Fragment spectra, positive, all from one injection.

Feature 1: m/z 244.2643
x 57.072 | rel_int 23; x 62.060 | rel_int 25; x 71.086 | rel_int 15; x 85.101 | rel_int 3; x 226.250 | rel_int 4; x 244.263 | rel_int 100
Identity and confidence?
C15H34NO+; most likely C15H33NO as [M+H]+. No structure assigned. (p = 0.99). RT 25.9 min.
Peak formulas, by exact mass: m/z 244.263 C15H34NO+ precursor; m/z 85.101 C6H13+; m/z 71.086 C5H11+; m/z 62.060 C2H8NO+
Chance of each structure for C15H33NO [M+H]+: 2-(tridecan-2-ylamino)ethanol, CCCCCCCCCCCC(C)NCCO (0.16); not listed (0.84)

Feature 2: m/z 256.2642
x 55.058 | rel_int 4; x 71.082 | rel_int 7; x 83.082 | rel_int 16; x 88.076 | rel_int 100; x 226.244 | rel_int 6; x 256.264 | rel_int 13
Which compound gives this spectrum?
C16H34NO+; most likely C16H33NO as [M+H]+. No structure assigned. (p = 0.99). RT 25.9 min.
Peak formulas, by exact mass: m/z 256.264 C16H34NO+ precursor; m/z 88.076 C4H10NO+

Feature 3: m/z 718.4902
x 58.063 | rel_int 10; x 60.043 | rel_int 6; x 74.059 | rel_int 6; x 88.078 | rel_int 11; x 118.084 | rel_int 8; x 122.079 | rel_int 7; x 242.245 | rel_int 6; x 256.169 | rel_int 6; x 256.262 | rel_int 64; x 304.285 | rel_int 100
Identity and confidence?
Unknown. RT 25.9 min.

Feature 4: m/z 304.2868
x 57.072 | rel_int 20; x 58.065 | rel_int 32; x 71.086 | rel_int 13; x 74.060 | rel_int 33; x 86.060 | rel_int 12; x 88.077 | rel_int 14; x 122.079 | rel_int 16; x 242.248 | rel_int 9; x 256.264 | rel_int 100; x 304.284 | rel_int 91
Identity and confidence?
The ion is C17H38NO3+. Class: Organonitrogen compounds. (p = 0.98). RT 26.0 min.
Peak formulas, by exact mass: m/z 304.284 C17H38NO3+ precursor; m/z 256.264 C16H34NO+ (loss of CH4O2); m/z 242.248 C15H32NO+ (loss of C2H6O2); m/z 86.060 C4H8NO+; m/z 74.060 C3H8NO+; m/z 71.086 C5H11+; m/z 58.065 C3H8N+
Chance of each structure for C17H37NO3 [M+H]+: N,N-bis(2-hydroxyethyl)tridecan-1-amine oxide, CCCCCCCCCCCCC[N+]([O-])(CCO)CCO (0.52); not listed (0.48)

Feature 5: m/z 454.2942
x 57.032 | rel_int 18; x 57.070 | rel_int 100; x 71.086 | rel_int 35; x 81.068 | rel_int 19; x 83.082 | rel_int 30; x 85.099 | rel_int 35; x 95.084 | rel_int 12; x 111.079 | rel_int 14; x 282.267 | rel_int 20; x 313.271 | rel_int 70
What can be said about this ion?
Lipid: LPE 16:0 (C21H44NO7P, [M+H]+). The spectrum gives chain length, not branching or attachment site. RT 26.2 min.
Peak formulas, by exact mass: m/z 313.271 C19H37O3+; m/z 111.079 C7H11O+; m/z 71.086 C5H11+; m/z 57.070 C4H9+

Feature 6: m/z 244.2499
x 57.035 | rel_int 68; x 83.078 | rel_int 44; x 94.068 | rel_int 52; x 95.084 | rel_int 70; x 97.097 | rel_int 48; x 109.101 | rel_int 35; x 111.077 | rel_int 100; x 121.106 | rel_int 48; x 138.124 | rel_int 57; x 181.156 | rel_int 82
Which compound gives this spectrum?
No annotation. RT 26.2 min.

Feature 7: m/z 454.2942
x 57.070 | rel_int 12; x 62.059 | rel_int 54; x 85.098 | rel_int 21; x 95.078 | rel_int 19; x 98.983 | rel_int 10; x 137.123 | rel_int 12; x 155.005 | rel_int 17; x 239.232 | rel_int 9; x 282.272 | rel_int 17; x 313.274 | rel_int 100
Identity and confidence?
lysophosphatidylethanolamine; LPE 16:0; C21H44NO7P; [M+H]+. Branching and the place of the chain on the backbone are not determined. RT 26.4 min.
Peak formulas, by exact mass: m/z 313.274 C19H37O3+; m/z 98.983 H4O4P+; m/z 62.059 C2H8NO+; m/z 57.070 C4H9+

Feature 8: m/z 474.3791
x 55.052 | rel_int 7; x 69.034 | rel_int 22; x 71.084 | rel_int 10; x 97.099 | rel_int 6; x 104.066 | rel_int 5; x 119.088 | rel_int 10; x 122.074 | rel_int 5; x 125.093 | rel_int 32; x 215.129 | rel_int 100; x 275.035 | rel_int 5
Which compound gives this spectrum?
No confident match or formula. RT 26.6 min.

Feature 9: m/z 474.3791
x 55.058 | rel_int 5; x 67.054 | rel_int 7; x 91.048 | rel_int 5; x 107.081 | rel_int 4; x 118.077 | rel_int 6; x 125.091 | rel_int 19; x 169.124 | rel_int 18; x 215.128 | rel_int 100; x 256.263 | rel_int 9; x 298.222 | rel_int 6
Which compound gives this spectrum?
No annotation. RT 26.6 min.

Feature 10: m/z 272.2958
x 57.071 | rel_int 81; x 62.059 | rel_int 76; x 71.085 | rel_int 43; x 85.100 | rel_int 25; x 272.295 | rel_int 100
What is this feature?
C17H38NO+; most likely C17H37NO as [M+H]+. No structure assigned. (p = 0.99). RT 26.7 min.
Peak formulas, by exact mass: m/z 272.295 C17H38NO+ precursor; m/z 85.100 C6H13+; m/z 71.085 C5H11+; m/z 62.059 C2H8NO+; m/z 57.071 C4H9+
Chance of each structure for C17H37NO [M+H]+: CCCCCCCCCCCCCC(C)NCCO (in silico) (0.12); 2-pentadecoxyethanamine, CCCCCCCCCCCCCCCOCCN (0.10); not listed (0.78)

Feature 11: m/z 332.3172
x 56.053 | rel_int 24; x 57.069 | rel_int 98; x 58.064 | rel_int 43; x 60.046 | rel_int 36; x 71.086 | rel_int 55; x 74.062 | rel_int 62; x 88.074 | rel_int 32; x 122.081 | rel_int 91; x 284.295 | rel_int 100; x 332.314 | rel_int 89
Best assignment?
The ion is C19H42NO3+. (p = 0.95). RT 26.7 min.
Peak formulas, by exact mass: m/z 332.314 C19H42NO3+ precursor; m/z 284.295 C18H38NO+ (loss of CH4O2); m/z 122.081 C4H12NO3+; m/z 71.086 C5H11+; m/z 58.064 C3H8N+; m/z 57.069 C4H9+
Chance of each structure for C19H42NO3 [M]+: CCCCCCCCCCCCCCC[N+](O)(CCO)CCO (in silico) (0.15); not listed (0.85)

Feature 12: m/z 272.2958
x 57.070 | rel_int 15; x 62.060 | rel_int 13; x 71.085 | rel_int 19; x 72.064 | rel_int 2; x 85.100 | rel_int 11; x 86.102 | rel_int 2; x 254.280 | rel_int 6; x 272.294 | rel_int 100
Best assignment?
C17H38NO+; most likely C17H37NO as [M+H]+. No structure assigned. (p = 0.98). RT 26.9 min.
Peak formulas, by exact mass: m/z 272.294 C17H38NO+ precursor; m/z 85.100 C6H13+; m/z 71.085 C5H11+; m/z 62.060 C2H8NO+; m/z 57.070 C4H9+
Chance of each structure for C17H37NO [M+H]+: CCCCCCCCCCCCCC(C)NCCO (in silico) (0.12); 2-pentadecoxyethanamine, CCCCCCCCCCCCCCCOCCN (0.10); not listed (0.78)

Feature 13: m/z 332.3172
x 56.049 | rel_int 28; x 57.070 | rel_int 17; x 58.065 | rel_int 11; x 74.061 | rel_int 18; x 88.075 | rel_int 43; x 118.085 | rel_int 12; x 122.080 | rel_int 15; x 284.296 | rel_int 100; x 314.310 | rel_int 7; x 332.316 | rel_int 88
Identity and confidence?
The ion is C19H42NO3+. Class: Organonitrogen compounds. (p = 0.97). RT 26.9 min.
Peak formulas, by exact mass: m/z 332.316 C19H42NO3+ precursor; m/z 284.296 C18H38NO+ (loss of CH4O2); m/z 122.080 C4H12NO3+; m/z 88.075 C4H10NO+; m/z 74.061 C3H8NO+; m/z 58.065 C3H8N+; m/z 57.070 C4H9+; m/z 56.049 C3H6N+
Chance of each structure for C19H42NO3 [M]+: CCCCCCCCCCCCCCC[N+](O)(CCO)CCO (in silico) (0.14); not listed (0.86)

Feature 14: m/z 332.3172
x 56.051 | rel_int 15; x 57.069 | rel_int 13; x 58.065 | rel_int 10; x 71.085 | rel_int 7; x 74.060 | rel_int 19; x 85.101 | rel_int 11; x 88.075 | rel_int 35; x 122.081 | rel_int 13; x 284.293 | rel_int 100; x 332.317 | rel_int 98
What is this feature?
The ion is C19H42NO3+. (p = 0.97). RT 26.9 min.
Peak formulas, by exact mass: m/z 332.317 C19H42NO3+ precursor; m/z 284.293 C18H38NO+ (loss of CH4O2); m/z 122.081 C4H12NO3+; m/z 88.075 C4H10NO+; m/z 85.101 C6H13+; m/z 74.060 C3H8NO+; m/z 71.085 C5H11+; m/z 58.065 C3H8N+; m/z 57.069 C4H9+
Chance of each structure for C19H42NO3 [M]+: CCCCCCCCCCCCCCC[N+](O)(CCO)CCO (in silico) (0.14); not listed (0.86)

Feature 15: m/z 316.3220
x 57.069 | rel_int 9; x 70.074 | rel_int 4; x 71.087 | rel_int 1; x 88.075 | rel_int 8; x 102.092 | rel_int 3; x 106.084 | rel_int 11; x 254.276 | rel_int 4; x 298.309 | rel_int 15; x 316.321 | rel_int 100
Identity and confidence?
The ion is C19H42NO2+. (p = 1.00). RT 27.0 min.
Peak formulas, by exact mass: m/z 316.321 C19H42NO2+ precursor; m/z 298.309 C19H40NO+ (loss of H2O); m/z 57.069 C4H9+

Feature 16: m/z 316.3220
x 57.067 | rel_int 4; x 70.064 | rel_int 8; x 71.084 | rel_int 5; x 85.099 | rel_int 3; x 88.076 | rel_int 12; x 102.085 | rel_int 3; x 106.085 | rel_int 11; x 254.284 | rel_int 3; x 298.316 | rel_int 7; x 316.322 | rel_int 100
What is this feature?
The ion is C19H42NO2+. (p = 1.00). RT 27.1 min.
Peak formulas, by exact mass: m/z 316.322 C19H42NO2+ precursor; m/z 254.284 C17H36N+ (loss of C2H6O2)

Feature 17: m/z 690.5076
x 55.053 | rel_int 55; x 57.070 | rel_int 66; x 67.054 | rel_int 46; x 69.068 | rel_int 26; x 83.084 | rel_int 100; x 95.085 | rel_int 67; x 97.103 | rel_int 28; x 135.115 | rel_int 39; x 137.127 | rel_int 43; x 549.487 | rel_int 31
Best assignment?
phosphatidylethanolamine; PE 32:1; C37H72NO8P; [M+H]+. RT 27.1 min.
Peak formulas, by exact mass: m/z 549.487 C35H65O4+; m/z 95.085 C7H11+; m/z 83.084 C6H11+; m/z 67.054 C5H7+; m/z 57.070 C4H9+; m/z 55.053 C4H7+

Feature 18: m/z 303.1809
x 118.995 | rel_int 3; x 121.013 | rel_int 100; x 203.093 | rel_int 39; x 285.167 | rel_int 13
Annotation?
No confident match or formula. RT 27.2 min.

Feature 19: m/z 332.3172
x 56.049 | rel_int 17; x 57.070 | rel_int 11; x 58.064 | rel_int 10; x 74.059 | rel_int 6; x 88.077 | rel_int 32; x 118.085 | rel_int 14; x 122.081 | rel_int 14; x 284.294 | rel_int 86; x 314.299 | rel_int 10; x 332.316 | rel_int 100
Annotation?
The ion is C19H42NO3+. Class: Organonitrogen compounds. (p = 0.97). RT 27.2 min.
Peak formulas, by exact mass: m/z 332.316 C19H42NO3+ precursor; m/z 284.294 C18H38NO+ (loss of CH4O2); m/z 122.081 C4H12NO3+; m/z 74.059 C3H8NO+; m/z 58.064 C3H8N+; m/z 57.070 C4H9+; m/z 56.049 C3H6N+
Chance of each structure for C19H42NO3 [M]+: CCCCCCCCCCCCCCC[N+](O)(CCO)CCO (in silico) (0.14); not listed (0.86)

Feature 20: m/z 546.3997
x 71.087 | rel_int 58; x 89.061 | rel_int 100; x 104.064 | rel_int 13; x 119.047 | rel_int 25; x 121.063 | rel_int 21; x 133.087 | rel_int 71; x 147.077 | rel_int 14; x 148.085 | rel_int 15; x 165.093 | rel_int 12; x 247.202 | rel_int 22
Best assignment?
No annotation. RT 27.4 min.

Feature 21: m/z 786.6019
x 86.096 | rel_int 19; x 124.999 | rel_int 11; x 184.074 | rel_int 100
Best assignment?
Fragments are those of a phosphatidylcholine. Mass fits PC 36:2, C44H84NO8P, as [M+H]+. Sum composition; the individual chains are not resolved. RT 27.6 min.
Peak formulas, by exact mass: m/z 184.074 C12H10NO+; m/z 124.999 C2H6O4P+; m/z 86.096 C5H12N+

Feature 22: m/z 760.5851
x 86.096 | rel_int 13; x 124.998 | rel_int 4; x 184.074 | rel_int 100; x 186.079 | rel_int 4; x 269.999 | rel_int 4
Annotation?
Level 3: PC 34:1 | C42H82NO8P | [M+H]+. Only the total of carbons and double bonds is known. RT 28.1 min.
Peak formulas, by exact mass: m/z 184.074 C12H10NO+; m/z 86.096 C5H12N+

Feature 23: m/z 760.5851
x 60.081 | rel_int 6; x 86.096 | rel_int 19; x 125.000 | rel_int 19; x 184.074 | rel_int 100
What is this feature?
phosphatidylcholine; PC 34:1; C42H82NO8P; [M+H]+. RT 28.1 min.
Peak formulas, by exact mass: m/z 125.000 C2H6O4P+; m/z 86.096 C5H12N+; m/z 60.081 C3H10N+

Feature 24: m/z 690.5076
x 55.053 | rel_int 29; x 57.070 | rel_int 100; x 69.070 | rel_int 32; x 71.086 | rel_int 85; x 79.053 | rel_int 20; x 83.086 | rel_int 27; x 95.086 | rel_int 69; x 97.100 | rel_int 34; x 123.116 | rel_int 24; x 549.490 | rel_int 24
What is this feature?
The ion is C37H73NO8P+. (p = 1.00). RT 28.2 min.
Peak formulas, by exact mass: m/z 549.490 C35H65O4+; m/z 123.116 C9H15+; m/z 97.100 C7H13+; m/z 95.086 C7H11+; m/z 83.086 C6H11+; m/z 71.086 C5H11+; m/z 69.070 C5H9+; m/z 57.070 C4H9+; m/z 55.053 C4H7+

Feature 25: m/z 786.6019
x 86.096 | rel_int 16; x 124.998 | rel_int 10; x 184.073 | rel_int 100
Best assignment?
phosphatidylcholine; PC 36:2; C44H84NO8P; [M+H]+. Only the total of carbons and double bonds is known. RT 28.3 min.
Peak formulas, by exact mass: m/z 184.073 C5H15NO4P+; m/z 86.096 C5H12N+

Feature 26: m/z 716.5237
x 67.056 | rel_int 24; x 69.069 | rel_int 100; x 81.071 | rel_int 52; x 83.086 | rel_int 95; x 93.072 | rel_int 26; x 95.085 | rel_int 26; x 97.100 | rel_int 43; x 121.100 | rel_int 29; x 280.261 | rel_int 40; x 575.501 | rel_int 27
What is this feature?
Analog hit: PE 36:2 | [M+H]+ | delta -28.0313 | -C2H4. (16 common, 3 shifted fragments) So [M+H]+ of C39H74NO8P. The link is tentative. RT 28.3 min.
Peak formulas, by exact mass: m/z 575.501 C37H67O4+; m/z 280.261 C18H34NO+; m/z 121.100 C9H13+; m/z 97.100 C7H13+; m/z 95.085 C7H11+; m/z 83.086 C6H11+; m/z 81.071 C6H9+; m/z 69.069 C5H9+

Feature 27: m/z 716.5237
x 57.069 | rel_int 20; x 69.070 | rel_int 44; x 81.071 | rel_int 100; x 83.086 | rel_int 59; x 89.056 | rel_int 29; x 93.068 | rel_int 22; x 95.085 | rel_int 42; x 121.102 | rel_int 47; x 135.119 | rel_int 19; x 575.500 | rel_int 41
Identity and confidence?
PE 34:2, C39H74NO8P, [M+H]+; phosphatidylethanolamine by its class-specific fragments. RT 28.5 min.
Peak formulas, by exact mass: m/z 575.500 C37H67O4+; m/z 121.102 C9H13+; m/z 95.085 C7H11+; m/z 83.086 C6H11+; m/z 69.070 C5H9+; m/z 57.069 C4H9+

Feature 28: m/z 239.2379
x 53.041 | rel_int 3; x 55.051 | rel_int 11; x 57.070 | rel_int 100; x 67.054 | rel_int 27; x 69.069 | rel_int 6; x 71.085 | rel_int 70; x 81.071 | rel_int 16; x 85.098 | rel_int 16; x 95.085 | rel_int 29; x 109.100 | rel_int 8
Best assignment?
The ion is C16H31O+. (p = 1.00). RT 28.6 min.
Peak formulas, by exact mass: m/z 109.100 C8H13+; m/z 95.085 C7H11+; m/z 81.071 C6H9+; m/z 71.085 C5H11+; m/z 69.069 C5H9+; m/z 67.054 C5H7+; m/z 57.070 C4H9+

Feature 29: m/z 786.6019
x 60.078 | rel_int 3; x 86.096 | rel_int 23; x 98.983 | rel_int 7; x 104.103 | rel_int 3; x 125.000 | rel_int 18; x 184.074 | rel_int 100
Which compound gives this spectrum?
PC 36:2, C44H84NO8P, [M+H]+; phosphatidylcholine by its class-specific fragments. Sum composition; the individual chains are not resolved. RT 28.8 min.
Peak formulas, by exact mass: m/z 125.000 C2H6O4P+; m/z 86.096 C5H12N+

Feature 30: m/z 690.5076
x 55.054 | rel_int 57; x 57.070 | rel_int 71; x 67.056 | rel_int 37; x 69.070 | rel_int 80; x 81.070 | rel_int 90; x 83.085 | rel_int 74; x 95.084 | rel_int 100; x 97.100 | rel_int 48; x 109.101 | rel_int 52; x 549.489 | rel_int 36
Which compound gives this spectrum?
Lipid: PE 32:1 (C37H72NO8P, [M+H]+). RT 28.8 min.
Peak formulas, by exact mass: m/z 549.489 C35H65O4+; m/z 109.101 C8H13+; m/z 97.100 C7H13+; m/z 95.084 C7H11+; m/z 83.085 C6H11+; m/z 81.070 C6H9+; m/z 69.070 C5H9+; m/z 57.070 C4H9+; m/z 55.054 C4H7+

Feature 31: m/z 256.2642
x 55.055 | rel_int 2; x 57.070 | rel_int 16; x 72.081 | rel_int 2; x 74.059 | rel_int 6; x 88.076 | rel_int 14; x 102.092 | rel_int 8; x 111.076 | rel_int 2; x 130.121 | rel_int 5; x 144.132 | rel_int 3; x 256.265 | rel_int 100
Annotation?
The ion is C16H34NO+. May be an in-source fragment. (p = 1.00). RT 28.8 min.
Peak formulas, by exact mass: m/z 256.265 C16H34NO+ precursor; m/z 102.092 C5H12NO+; m/z 88.076 C4H10NO+; m/z 74.059 C3H8NO+; m/z 72.081 C4H10N+; m/z 57.070 C4H9+; m/z 55.055 C4H7+

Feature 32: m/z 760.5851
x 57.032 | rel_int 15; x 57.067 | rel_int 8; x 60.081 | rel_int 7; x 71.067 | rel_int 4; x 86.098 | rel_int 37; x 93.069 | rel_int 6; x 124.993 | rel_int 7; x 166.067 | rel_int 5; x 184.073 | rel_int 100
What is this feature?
Level 3: PC 34:1 | C42H82NO8P | [M+H]+. RT 28.9 min.
Peak formulas, by exact mass: m/z 184.073 C5H15NO4P+; m/z 93.069 C7H9+; m/z 60.081 C3H10N+

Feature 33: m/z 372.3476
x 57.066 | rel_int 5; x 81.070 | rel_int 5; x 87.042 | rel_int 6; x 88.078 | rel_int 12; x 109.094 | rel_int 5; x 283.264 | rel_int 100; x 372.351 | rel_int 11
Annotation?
The ion is C22H46NO3+. (p = 0.90). RT 29.0 min.
Peak formulas, by exact mass: m/z 283.264 C18H35O2+ (loss of C4H11NO); m/z 81.070 C6H9+

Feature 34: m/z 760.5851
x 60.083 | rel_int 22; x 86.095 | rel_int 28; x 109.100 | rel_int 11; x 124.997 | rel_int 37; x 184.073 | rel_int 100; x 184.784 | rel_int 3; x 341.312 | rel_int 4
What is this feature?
Lipid: PC 34:1 (C42H82NO8P, [M+H]+). Sum composition; the individual chains are not resolved. RT 29.0 min.
Peak formulas, by exact mass: m/z 184.073 C5H15NO4P+; m/z 109.100 C8H13+; m/z 86.095 C5H12N+

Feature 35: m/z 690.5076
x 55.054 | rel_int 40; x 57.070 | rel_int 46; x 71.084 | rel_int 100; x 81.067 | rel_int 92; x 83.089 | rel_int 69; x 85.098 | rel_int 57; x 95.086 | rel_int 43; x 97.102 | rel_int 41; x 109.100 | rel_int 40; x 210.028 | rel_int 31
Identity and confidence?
The ion is C37H73NO8P+. (p = 1.00). RT 29.1 min.
Peak formulas, by exact mass: m/z 109.100 C8H13+; m/z 95.086 C7H11+; m/z 71.084 C5H11+; m/z 57.070 C4H9+; m/z 55.054 C4H7+

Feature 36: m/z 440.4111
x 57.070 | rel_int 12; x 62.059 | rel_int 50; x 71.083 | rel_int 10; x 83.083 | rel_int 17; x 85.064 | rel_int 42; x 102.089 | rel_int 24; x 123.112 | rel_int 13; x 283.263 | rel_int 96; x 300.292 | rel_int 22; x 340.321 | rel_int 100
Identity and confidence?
C27H54NO3+; most likely C27H53NO3 as [M+H]+. No structure assigned. (p = 0.98). RT 29.2 min.
Peak formulas, by exact mass: m/z 340.321 C21H42NO2+; m/z 283.263 C18H35O2+; m/z 85.064 C5H9O+; m/z 62.059 C2H8NO+; m/z 57.070 C4H9+
Chance of each structure for C27H53NO3 [M+H]+: CCCCCCCCCCCCCCCC(=O)OCCN1C(C)(C)CC(O)CC1(C)C (in silico) (0.20); not listed (0.80)

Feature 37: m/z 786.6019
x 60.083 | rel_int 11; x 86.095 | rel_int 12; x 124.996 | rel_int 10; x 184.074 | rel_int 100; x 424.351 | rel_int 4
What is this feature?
Fragments are those of a phosphatidylcholine. Mass fits PC 36:2, C44H84NO8P, as [M+H]+. Only the total of carbons and double bonds is known. RT 29.2 min.
Peak formulas, by exact mass: m/z 184.074 C5H15NO4P+; m/z 86.095 C5H12N+

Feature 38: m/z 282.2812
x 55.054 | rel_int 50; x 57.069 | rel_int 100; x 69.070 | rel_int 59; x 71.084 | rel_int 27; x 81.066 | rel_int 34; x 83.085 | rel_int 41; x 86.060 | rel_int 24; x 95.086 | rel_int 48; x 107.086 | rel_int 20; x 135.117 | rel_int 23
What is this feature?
The ion is C18H36NO+. (p = 1.00). RT 29.2 min.
Peak formulas, by exact mass: m/z 135.117 C10H15+; m/z 107.086 C8H11+; m/z 95.086 C7H11+; m/z 86.060 C4H8NO+; m/z 83.085 C6H11+; m/z 71.084 C5H11+; m/z 69.070 C5H9+; m/z 57.069 C4H9+; m/z 55.054 C4H7+

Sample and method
Source: Vibrio cholerae
Acquired on: 6530A Q-TOF LC/MS
Strain: O1 El Tor A1552 smooth variant
Medium: Lysogeny Broth
Title: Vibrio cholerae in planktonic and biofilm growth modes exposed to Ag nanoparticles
